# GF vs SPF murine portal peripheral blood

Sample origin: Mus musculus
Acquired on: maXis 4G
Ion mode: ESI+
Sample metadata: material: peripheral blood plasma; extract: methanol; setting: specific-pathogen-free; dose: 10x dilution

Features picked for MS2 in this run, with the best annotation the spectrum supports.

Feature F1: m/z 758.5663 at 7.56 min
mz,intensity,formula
86.097,10,C5H12N+
114.068,7,
118.001,10,
124.997,9,
184.075,100,C5H15NO4P+
189.091,8,C12H13O2+
198.087,8,
298.004,9,
407.024,8,
428.673,7,
437.122,7,
442.507,10,
472.905,11,
485.329,11,C23H50O8P+
540.622,7,
543.064,12,
694.719,8,
758.558,29,
Interpretation: phosphatidylcholine; PC 34:2; C42H80NO8P; [M+H]+. Only the total of carbons and double bonds is known.

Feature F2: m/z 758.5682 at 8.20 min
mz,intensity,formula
104.108,10,C5H14NO+
125.000,9,
184.075,100,C5H15NO4P+
185.077,4,
186.081,9,
198.975,4,
260.000,3,
282.109,4,
283.122,3,
348.151,3,
374.025,3,
379.929,3,
397.093,3,
431.491,4,
510.165,4,
669.035,4,
703.075,3,
758.574,38,C42H81NO8P+ (precursor)
Interpretation: Fragments are those of a phosphatidylcholine. Mass fits PC 34:2, C42H80NO8P, as [M+H]+. Only the total of carbons and double bonds is known.

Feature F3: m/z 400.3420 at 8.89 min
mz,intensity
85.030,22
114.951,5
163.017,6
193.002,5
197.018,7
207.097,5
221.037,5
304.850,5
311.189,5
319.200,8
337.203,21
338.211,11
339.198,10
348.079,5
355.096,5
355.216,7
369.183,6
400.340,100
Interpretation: No confident match or formula.

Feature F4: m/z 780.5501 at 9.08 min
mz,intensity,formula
86.100,3,
125.000,11,C2H6O4P+
146.986,6,C4H4O4P+
184.075,100,C5H15NO4P+
185.081,8,C9H13O4+
597.488,3,
694.000,8,
780.559,8,C44H79NO8P+ (precursor)
Interpretation: Likely formula C44H78NO8P ([M+H]+, ion C44H79NO8P+). Likely class: Glycerophospholipids. Estimated probability 0.90.

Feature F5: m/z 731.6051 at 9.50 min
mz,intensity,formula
89.062,6,
104.109,4,
166.061,4,
184.074,100,C5H15NO4P+
185.076,9,
200.018,4,
240.181,4,
264.265,5,
337.030,4,
731.598,11,
Interpretation: [M+H]+ of SM 36:1;O2, C41H83N2O6P (rule-based lipid annotation). Only the total of carbons and double bonds is known.

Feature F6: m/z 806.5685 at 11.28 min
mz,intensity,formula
86.097,4,C5H12N+
125.001,7,C2H6O4P+
146.983,11,
184.075,100,C5H15NO4P+
185.076,3,
625.518,4,
804.547,3,
806.566,12,
Interpretation: [M+H]+ of PC 38:6, C46H80NO8P. Estimated probability 0.94.

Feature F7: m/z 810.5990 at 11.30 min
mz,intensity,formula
125.001,6,C2H6O4P+
146.983,5,
184.075,100,C5H15NO4P+
185.078,5,
806.567,4,
808.585,18,
810.600,20,C46H85NO8P+ (precursor)
Interpretation: Likely formula C46H84NO8P ([M+H]+, ion C46H85NO8P+). Likely class: Glycerophospholipids. Estimated probability 0.94.

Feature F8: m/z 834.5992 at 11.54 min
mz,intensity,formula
86.098,5,
125.001,8,C2H6O4P+
146.982,7,
184.074,100,C5H15NO4P+
185.078,12,
478.326,5,
550.327,5,
830.557,8,
831.568,4,
832.588,11,
834.598,40,C48H85NO8P+ (precursor)
Interpretation: [M+H]+ of PC 40:6, C48H84NO8P. Estimated probability 0.94.

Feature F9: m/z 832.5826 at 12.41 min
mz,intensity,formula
86.098,4,
125.002,6,C2H6O4P+
146.983,13,
184.074,100,C5H15NO4P+
185.078,5,
649.515,12,
650.523,4,C42H68NO4+
773.509,4,
829.497,3,
830.566,6,
832.585,39,C48H83NO8P+ (precursor)
Interpretation: Likely formula C48H82NO8P ([M+H]+, ion C48H83NO8P+). Likely class: Glycerophospholipids. Estimated probability 0.97.

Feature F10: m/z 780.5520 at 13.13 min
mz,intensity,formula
86.098,3,
125.001,9,C2H6O4P+
146.984,6,
184.074,100,C5H15NO4P+
185.077,3,
780.552,12,C44H79NO8P+ (precursor)
Interpretation: Likely formula C44H78NO8P ([M+H]+, ion C44H79NO8P+). Likely class: Glycerophospholipids. Estimated probability 0.99.
